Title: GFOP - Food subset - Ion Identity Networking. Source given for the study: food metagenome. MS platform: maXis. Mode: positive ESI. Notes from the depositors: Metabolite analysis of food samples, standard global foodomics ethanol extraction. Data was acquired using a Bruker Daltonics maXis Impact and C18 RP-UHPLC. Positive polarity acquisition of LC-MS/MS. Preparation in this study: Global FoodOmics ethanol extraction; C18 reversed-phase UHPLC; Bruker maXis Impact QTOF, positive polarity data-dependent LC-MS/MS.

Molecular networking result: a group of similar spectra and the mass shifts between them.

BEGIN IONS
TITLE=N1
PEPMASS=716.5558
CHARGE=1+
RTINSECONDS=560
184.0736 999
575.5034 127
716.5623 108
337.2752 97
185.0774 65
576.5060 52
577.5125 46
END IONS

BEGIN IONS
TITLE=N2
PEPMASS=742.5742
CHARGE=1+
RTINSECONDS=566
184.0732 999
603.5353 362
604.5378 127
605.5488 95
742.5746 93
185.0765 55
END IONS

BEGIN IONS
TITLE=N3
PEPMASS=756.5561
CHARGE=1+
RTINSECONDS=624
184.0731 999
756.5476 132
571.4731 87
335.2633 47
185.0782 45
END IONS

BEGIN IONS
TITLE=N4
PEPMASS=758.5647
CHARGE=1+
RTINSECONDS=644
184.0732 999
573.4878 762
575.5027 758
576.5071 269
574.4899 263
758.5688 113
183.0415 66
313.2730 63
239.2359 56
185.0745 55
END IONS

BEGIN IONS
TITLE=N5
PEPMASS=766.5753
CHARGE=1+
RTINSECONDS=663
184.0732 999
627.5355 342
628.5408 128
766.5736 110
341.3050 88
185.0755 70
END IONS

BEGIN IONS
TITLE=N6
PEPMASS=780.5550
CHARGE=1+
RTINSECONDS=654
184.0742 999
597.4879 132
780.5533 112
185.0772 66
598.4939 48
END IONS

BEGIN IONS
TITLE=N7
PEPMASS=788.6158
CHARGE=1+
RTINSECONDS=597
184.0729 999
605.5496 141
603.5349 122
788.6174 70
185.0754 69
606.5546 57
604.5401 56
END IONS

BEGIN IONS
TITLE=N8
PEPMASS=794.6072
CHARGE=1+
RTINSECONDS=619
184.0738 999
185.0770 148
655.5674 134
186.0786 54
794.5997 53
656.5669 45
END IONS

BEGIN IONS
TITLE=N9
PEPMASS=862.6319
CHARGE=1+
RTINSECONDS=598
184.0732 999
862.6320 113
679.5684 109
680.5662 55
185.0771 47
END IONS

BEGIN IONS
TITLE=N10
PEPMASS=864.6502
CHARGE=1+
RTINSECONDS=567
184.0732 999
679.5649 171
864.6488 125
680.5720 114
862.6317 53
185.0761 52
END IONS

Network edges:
N7 vs N2: delta m/z 46.0416, +C2H6O
N5 vs N2: delta m/z 24.0012, +C2
N8 vs N2: delta m/z 52.0331, +C4H4
N2 vs N1: delta m/z 26.0184, +C2H2
N7 vs N6: delta m/z 8.0608, +H8
N10 vs N7: delta m/z 76.0344, +C6H4
N9 vs N7: delta m/z 74.0161, +C6H2
N7 vs N3: delta m/z 32.0597, +C2H8
N7 vs N4: delta m/z 30.0511, +C2H6

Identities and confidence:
N2: ether phosphatidylcholine; PC O-34:3; C42H80NO7P; [M+H]+.
N7: Fragments are those of a phosphatidylcholine. Mass fits PC 36:1, C44H86NO8P, as [M+H]+.
N5: Level 3: PC O-36:5 | C44H80NO7P | [M+H]+.
N8: ether phosphatidylcholine; PC O-38:5; C46H84NO7P; [M+H]+. Sum composition; the individual chains are not resolved.
N1: ether phosphatidylcholine; PC O-32:2; C40H78NO7P; [M+H]+. Sum composition; the individual chains are not resolved.
N6: Fragments are those of a phosphatidylcholine. Mass fits PC 36:5, C44H78NO8P, as [M+H]+.
N10: Lipid: PC 42:5 (C50H90NO8P, [M+H]+).
N9: Lipid: PC 42:6 (C50H88NO8P, [M+H]+).
N3: Fragments are those of a phosphatidylcholine. Mass fits PC 34:3, C42H78NO8P, as [M+H]+.
N4: PC 34:2, C42H80NO8P, [M+H]+; phosphatidylcholine by its class-specific fragments. Sum composition; the individual chains are not resolved.
